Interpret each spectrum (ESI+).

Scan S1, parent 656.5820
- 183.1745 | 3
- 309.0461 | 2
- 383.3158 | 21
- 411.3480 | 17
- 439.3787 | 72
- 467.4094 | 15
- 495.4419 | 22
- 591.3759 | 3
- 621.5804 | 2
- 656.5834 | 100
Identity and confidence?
Lipid: TG 36:0 (C39H74O6, [M+NH4]+). tR 521 s.
Assigned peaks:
- 183.1745: C12H23O+
- 383.3158: C23H43O4+
- 411.3480: C25H47O4+
- 439.3787: C27H51O4+
- 467.4094: C29H55O4+
- 495.4419: C31H59O4+
- 656.5834: C39H78NO6+ precursor

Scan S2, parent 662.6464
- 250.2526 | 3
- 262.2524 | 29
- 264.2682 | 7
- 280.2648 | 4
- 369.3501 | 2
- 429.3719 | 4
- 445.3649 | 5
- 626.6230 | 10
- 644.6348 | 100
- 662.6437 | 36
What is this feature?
Likely formula C43H83NO3 ([M+H]+, ion C43H84NO3+). tR 522 s.
Assigned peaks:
- 262.2524: C18H32N+
- 264.2682: C18H34N+
- 280.2648: C18H34NO+
- 626.6230: C43H80NO+ loss of 2 H2O
- 644.6348: C43H82NO2+ loss of H2O
- 662.6437: C43H84NO3+ precursor

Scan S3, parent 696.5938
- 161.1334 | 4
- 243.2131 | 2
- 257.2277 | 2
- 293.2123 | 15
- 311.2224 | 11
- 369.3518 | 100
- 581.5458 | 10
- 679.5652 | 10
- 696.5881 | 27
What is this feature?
Likely formula C45H74O4 ([M+NH4]+, ion C45H78NO4+). tR 524 s.
Assigned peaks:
- 293.2123: C18H29O3+
- 311.2224: C18H31O4+
- 369.3518: C27H45+
- 581.5458: C37H73O4+
- 679.5652: C45H75O4+ loss of NH3
- 696.5881: C45H78NO4+ precursor

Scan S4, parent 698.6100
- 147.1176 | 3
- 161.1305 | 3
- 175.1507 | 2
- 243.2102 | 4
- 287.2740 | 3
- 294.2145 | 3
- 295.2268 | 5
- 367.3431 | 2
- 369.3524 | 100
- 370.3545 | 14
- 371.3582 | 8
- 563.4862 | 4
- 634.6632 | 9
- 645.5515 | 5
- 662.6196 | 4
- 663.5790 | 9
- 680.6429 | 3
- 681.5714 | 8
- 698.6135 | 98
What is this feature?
Likely formula C45H76O4 ([M+NH4]+, ion C45H80NO4+). Class: Steroids and steroid derivatives. tR 524 s.
Assigned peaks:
- 295.2268: C18H31O3+
- 369.3524: C27H45+
- 698.6135: C45H80NO4+ precursor

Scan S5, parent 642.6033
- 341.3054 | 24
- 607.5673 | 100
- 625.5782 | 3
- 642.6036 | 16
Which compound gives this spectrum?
Tentative composition C39H80NO5+. tR 529 s.
Assigned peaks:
- 341.3054: C21H41O3+
- 607.5673: C39H75O4+ loss of H2O + NH3
- 642.6036: C39H80NO5+ precursor

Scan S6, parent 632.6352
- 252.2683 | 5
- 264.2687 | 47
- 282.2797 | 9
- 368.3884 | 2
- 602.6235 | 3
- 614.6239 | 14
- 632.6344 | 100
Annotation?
The ion is C42H82NO2+. tR 531 s.
Assigned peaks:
- 252.2683: C17H34N+
- 264.2687: C18H34N+
- 282.2797: C18H36NO+
- 368.3884: C24H50NO+
- 602.6235: C41H80NO+ loss of CH2O
- 614.6239: C42H80NO+ loss of H2O
- 632.6344: C42H82NO2+ precursor

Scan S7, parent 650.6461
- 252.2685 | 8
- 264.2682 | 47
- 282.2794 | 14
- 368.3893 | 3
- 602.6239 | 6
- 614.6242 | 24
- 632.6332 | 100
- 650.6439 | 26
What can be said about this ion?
Fragments are those of a ceramide. Mass fits Cer 18:1;O2/24:0, C42H83NO3, as [M+H]+. Double-bond positions are not determined. tR 532 s.
Assigned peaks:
- 252.2685: C17H34N+
- 264.2682: C18H34N+
- 282.2794: C18H36NO+
- 602.6239: C41H80NO+ loss of CH4O2
- 614.6242: C42H80NO+ loss of 2 H2O
- 632.6332: C42H82NO2+ loss of H2O
- 650.6439: C42H84NO3+ precursor

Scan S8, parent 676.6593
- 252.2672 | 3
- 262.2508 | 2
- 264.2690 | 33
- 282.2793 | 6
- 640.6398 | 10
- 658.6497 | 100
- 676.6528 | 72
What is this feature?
Lipid: Cer 18:1;O2/26:1 (C44H85NO3, [M+H]+). tR 534 s.
Assigned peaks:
- 264.2690: C18H34N+
- 282.2793: C18H36NO+
- 640.6398: C44H82NO+ loss of 2 H2O
- 658.6497: C44H84NO2+ loss of H2O
- 676.6528: C44H86NO3+ precursor

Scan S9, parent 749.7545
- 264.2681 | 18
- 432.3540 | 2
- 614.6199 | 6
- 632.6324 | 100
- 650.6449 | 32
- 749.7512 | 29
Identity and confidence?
Lipid Cer 48:2;O2 (C48H93NO3, [M+NH4]+); chains and positions are not fixed. tR 535 s.
Assigned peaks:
- 264.2681: C18H34N+
- 632.6324: C42H82NO2+
- 650.6449: C42H84NO3+ loss of C6H13N
- 749.7512: C48H97N2O3+ precursor

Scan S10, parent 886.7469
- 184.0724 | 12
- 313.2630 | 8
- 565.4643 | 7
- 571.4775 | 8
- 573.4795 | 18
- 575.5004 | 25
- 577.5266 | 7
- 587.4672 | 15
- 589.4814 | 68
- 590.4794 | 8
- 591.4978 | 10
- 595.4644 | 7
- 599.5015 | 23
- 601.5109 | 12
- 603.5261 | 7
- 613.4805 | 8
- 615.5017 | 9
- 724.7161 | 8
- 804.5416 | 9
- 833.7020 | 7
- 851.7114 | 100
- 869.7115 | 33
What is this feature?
Tentative composition C55H100NO7+. tR 535 s.
Assigned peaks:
- 184.0724: C9H12O4+•
- 575.5004: C37H67O4+
- 587.4672: C37H63O5+
- 589.4814: C37H65O5+
- 590.4794: C36H64NO5+
- 591.4978: C37H67O5+
- 599.5015: C39H67O4+
- 613.4805: C39H65O5+
- 615.5017: C39H67O5+
- 724.7161: C46H94NO4+
- 833.7020: C55H93O5+ loss of 2 H2O + NH3
- 851.7114: C55H95O6+ loss of H2O + NH3

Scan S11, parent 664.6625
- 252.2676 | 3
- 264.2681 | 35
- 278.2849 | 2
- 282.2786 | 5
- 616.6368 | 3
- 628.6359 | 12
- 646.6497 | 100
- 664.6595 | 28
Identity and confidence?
Fragments are those of a ceramide. Mass fits Cer 18:1;O2/25:0, C43H85NO3, as [M+H]+. Double-bond positions are not determined. tR 542 s.
Assigned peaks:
- 264.2681: C18H34N+
- 282.2786: C18H36NO+
- 628.6359: C43H82NO+ loss of 2 H2O
- 646.6497: C43H84NO2+ loss of H2O
- 664.6595: C43H86NO3+ precursor

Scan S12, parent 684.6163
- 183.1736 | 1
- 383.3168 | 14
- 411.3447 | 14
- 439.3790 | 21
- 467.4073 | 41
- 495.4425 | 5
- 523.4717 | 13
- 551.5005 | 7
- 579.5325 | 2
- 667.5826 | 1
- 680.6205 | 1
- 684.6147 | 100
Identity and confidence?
Level 3: TG 38:0 | C41H78O6 | [M+NH4]+. tR 548 s.
Assigned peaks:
- 383.3168: C23H43O4+
- 411.3447: C25H47O4+
- 439.3790: C27H51O4+
- 467.4073: C29H55O4+
- 495.4425: C31H59O4+
- 523.4717: C33H63O4+
- 551.5005: C35H67O4+
- 684.6147: C41H82NO6+ precursor

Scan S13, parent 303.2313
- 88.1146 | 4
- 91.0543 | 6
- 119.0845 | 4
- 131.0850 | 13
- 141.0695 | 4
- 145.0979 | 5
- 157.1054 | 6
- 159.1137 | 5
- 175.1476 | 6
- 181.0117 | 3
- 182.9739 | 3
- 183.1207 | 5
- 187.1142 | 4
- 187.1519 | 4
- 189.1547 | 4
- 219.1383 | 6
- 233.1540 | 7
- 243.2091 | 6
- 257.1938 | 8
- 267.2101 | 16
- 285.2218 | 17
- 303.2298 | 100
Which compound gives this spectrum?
The ion is C20H31O2+. tR 552 s.
Assigned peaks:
- 91.0543: C7H7+
- 119.0845: C9H11+
- 131.0850: C10H11+
- 141.0695: C11H9+
- 175.1476: C13H19+
- 219.1383: C14H19O2+ loss of C6H12
- 233.1540: C15H21O2+ loss of C5H10
- 243.2091: C18H27+ loss of C2H4O2
- 267.2101: C20H27+ loss of 2 H2O
- 285.2218: C20H29O+ loss of H2O
- 303.2298: C20H31O2+ precursor

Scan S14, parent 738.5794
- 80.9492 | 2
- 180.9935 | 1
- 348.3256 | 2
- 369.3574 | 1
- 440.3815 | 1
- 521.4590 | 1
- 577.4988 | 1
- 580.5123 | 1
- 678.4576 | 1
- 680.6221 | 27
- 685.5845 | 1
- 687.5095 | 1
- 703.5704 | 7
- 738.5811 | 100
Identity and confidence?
Unknown. tR 553 s.

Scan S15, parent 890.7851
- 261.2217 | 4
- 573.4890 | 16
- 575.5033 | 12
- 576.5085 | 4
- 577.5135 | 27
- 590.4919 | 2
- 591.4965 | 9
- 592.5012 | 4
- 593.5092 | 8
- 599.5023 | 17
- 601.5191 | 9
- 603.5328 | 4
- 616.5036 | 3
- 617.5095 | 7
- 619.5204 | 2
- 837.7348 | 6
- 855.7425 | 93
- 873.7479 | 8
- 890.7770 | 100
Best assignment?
Likely formula C55H100O7 ([M+NH4]+, ion C55H104NO7+). tR 556 s.
Assigned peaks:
- 261.2217: C18H29O+
- 573.4890: C37H65O4+
- 575.5033: C37H67O4+
- 591.4965: C37H67O5+
- 593.5092: C37H69O5+
- 601.5191: C39H69O4+
- 603.5328: C39H71O4+
- 617.5095: C39H69O5+
- 837.7348: C55H97O5+ loss of 2 H2O + NH3
- 855.7425: C55H99O6+ loss of H2O + NH3
- 873.7479: C55H101O7+ loss of NH3
- 890.7770: C55H104NO7+ precursor

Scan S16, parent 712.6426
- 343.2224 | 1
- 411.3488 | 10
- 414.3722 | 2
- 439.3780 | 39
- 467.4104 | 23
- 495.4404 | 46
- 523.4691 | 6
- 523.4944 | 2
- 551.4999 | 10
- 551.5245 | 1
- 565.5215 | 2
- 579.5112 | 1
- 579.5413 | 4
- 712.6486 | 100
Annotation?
triacylglycerol; TG 40:0; C43H82O6; [M+NH4]+. Sum composition; the individual chains are not resolved. tR 569 s.
Assigned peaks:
- 411.3488: C25H47O4+
- 439.3780: C27H51O4+
- 467.4104: C29H55O4+
- 495.4404: C31H59O4+
- 523.4691: C33H63O4+
- 551.4999: C35H67O4+
- 712.6486: C43H86NO6+ precursor

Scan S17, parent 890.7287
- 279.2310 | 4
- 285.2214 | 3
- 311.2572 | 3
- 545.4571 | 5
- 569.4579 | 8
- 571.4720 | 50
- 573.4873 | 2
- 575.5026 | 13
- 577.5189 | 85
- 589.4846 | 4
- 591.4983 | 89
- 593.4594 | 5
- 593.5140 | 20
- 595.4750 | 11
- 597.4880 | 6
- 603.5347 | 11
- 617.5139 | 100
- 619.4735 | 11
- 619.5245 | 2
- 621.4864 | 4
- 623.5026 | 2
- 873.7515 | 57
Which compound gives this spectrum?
Tentative composition C57H96NO6+. tR 571 s.
Assigned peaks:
- 545.4571: C35H61O4+
- 569.4579: C37H61O4+
- 571.4720: C37H63O4+
- 575.5026: C37H67O4+
- 577.5189: C37H69O4+
- 591.4983: C37H67O5+
- 593.4594: C39H61O4+
- 593.5140: C37H69O5+
- 595.4750: C39H63O4+
- 597.4880: C39H65O4+
- 603.5347: C39H71O4+
- 617.5139: C39H69O5+
- 619.4735: C41H63O4+

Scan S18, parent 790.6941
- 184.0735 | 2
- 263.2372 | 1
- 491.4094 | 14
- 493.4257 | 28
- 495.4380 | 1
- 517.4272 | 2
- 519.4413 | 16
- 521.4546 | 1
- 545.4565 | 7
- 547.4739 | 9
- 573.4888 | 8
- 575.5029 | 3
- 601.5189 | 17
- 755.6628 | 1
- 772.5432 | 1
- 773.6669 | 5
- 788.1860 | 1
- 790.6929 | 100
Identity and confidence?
Level 3: TG 46:3 | C49H88O6 | [M+NH4]+. tR 575 s.
Assigned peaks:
- 491.4094: C31H55O4+
- 493.4257: C31H57O4+
- 517.4272: C33H57O4+
- 519.4413: C33H59O4+
- 521.4546: C33H61O4+
- 545.4565: C35H61O4+
- 547.4739: C35H63O4+
- 573.4888: C37H65O4+
- 575.5029: C37H67O4+
- 601.5189: C39H69O4+
- 773.6669: C49H89O6+ loss of NH3
- 790.6929: C49H92NO6+ precursor

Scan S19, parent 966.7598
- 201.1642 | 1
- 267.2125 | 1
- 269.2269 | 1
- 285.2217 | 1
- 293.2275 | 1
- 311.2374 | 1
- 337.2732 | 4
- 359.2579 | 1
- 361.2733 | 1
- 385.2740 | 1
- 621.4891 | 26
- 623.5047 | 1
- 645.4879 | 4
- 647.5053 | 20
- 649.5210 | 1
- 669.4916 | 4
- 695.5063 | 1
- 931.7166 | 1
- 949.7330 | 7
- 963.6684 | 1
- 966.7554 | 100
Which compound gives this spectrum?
triacylglycerol; TG 60:13; C63H96O6; [M+NH4]+. tR 581 s.
Assigned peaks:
- 201.1642: C15H21+
- 311.2374: C22H31O+
- 337.2732: C21H37O3+
- 621.4891: C41H65O4+
- 645.4879: C43H65O4+
- 647.5053: C43H67O4+
- 669.4916: C45H65O4+
- 949.7330: C63H97O6+ loss of NH3
- 966.7554: C63H100NO6+ precursor

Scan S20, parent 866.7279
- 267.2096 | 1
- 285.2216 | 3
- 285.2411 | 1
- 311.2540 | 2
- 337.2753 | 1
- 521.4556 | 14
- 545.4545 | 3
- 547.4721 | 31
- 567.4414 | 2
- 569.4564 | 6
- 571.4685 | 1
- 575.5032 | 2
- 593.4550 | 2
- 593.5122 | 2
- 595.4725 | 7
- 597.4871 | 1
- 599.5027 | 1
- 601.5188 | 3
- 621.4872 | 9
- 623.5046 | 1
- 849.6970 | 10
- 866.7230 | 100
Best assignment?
Lipid: TG 52:7 (C55H92O6, [M+NH4]+). Only the total of carbons and double bonds is known. tR 582 s.
Assigned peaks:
- 267.2096: C20H27+
- 285.2216: C20H29O+
- 285.2411: C17H33O3+
- 337.2753: C21H37O3+
- 521.4556: C33H61O4+
- 545.4545: C35H61O4+
- 547.4721: C35H63O4+
- 567.4414: C37H59O4+
- 569.4564: C37H61O4+
- 575.5032: C37H67O4+
- 593.4550: C39H61O4+
- 593.5122: C37H69O5+
- 595.4725: C39H63O4+
- 599.5027: C39H67O4+
- 601.5188: C39H69O4+
- 621.4872: C41H65O4+
- 623.5046: C41H67O4+
- 849.6970: C55H93O6+ loss of NH3
- 866.7230: C55H96NO6+ precursor

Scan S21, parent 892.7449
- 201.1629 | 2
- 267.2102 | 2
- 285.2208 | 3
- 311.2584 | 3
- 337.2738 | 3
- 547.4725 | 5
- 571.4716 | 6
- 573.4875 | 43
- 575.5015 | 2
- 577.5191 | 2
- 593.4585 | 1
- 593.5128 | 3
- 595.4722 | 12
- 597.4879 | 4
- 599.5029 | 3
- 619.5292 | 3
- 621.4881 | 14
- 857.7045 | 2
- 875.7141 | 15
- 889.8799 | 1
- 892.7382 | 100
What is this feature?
Lipid: TG 54:8 (C57H94O6, [M+NH4]+). Only the total of carbons and double bonds is known. tR 583 s.
Assigned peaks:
- 267.2102: C20H27+
- 285.2208: C20H29O+
- 311.2584: C19H35O3+
- 337.2738: C21H37O3+
- 547.4725: C35H63O4+
- 571.4716: C37H63O4+
- 573.4875: C37H65O4+
- 575.5015: C37H67O4+
- 577.5191: C37H69O4+
- 593.5128: C37H69O5+
- 595.4722: C39H63O4+
- 597.4879: C39H65O4+
- 599.5029: C39H67O4+
- 619.5292: C39H71O5+
- 621.4881: C41H65O4+
- 875.7141: C57H95O6+ loss of NH3
- 892.7382: C57H98NO6+ precursor

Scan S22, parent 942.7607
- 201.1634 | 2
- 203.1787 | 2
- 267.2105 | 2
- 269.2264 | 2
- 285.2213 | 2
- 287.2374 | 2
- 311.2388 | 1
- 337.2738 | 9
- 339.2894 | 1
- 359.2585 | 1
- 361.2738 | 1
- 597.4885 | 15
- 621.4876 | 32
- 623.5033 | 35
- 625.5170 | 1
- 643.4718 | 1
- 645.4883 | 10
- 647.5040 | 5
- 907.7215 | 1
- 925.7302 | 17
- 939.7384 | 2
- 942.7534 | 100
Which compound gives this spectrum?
[M+NH4]+ of TG 58:11, C61H96O6 (rule-based lipid annotation). tR 584 s.
Assigned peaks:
- 201.1634: C15H21+
- 203.1787: C15H23+
- 267.2105: C20H27+
- 269.2264: C20H29+
- 285.2213: C20H29O+
- 287.2374: C20H31O+
- 337.2738: C21H37O3+
- 597.4885: C39H65O4+
- 621.4876: C41H65O4+
- 623.5033: C41H67O4+
- 645.4883: C43H65O4+
- 647.5040: C43H67O4+
- 907.7215: C61H95O5+ loss of H2O + NH3
- 925.7302: C61H97O6+ loss of NH3
- 942.7534: C61H100NO6+ precursor

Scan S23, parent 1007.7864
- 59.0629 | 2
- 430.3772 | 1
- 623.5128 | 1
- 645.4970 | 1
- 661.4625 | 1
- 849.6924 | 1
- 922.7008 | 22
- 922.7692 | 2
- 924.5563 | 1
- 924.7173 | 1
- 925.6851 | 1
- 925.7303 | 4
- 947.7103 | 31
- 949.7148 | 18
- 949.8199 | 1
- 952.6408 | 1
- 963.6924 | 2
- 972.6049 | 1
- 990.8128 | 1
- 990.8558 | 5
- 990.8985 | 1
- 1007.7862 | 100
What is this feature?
The ion is C65H103N2O6+. Another ion of the same compound would help confirm this. tR 584 s.
Assigned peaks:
- 922.7008: C64H92NO3+ loss of CH11NO3
- 922.7692: C62H100NO4+ loss of C3H3NO2
- 925.7303: C61H97O6+ loss of C4H6N2
- 947.7103: C63H95O6+ loss of C2H8N2
- 949.7148: C62H95NO6+•
- 1007.7862: C65H103N2O6+ precursor

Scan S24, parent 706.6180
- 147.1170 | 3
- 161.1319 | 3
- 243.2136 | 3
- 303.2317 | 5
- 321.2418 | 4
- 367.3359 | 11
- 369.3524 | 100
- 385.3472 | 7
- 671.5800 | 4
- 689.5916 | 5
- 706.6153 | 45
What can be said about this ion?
Lipid CE 20:4;O (C47H76O3, [M+NH4]+); chains and positions are not fixed. tR 585 s.
Assigned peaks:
- 303.2317: C20H31O2+
- 321.2418: C20H33O3+
- 367.3359: C27H43+
- 369.3524: C27H45+
- 385.3472: C27H45O+
- 671.5800: C47H75O2+ loss of H2O + NH3
- 706.6153: C47H80NO3+ precursor

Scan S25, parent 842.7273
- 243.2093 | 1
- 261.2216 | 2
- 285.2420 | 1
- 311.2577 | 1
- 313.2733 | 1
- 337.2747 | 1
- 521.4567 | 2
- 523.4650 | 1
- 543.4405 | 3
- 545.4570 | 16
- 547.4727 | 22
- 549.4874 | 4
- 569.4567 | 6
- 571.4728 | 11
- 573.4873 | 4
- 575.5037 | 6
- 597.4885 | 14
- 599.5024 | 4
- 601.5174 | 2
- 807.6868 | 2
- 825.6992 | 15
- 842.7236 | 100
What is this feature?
[M+NH4]+ of TG 50:5, C53H92O6 (rule-based lipid annotation). tR 585 s.
Assigned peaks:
- 261.2216: C18H29O+
- 337.2747: C21H37O3+
- 521.4567: C33H61O4+
- 543.4405: C35H59O4+
- 545.4570: C35H61O4+
- 547.4727: C35H63O4+
- 549.4874: C35H65O4+
- 569.4567: C37H61O4+
- 571.4728: C37H63O4+
- 573.4873: C37H65O4+
- 575.5037: C37H67O4+
- 597.4885: C39H65O4+
- 599.5024: C39H67O4+
- 601.5174: C39H69O4+
- 807.6868: C53H91O5+ loss of H2O + NH3
- 825.6992: C53H93O6+ loss of NH3
- 842.7236: C53H96NO6+ precursor

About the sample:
Source: Rattus norvegicus
Study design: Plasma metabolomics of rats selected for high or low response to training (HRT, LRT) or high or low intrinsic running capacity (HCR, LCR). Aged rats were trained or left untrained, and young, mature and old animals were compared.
Treatment: 8 weeks exercise training
Sex: Female
Strain: high responder to training (HRT)
Time: 106 week of age
Method: RP LC-QTOF
Material: plasma
Data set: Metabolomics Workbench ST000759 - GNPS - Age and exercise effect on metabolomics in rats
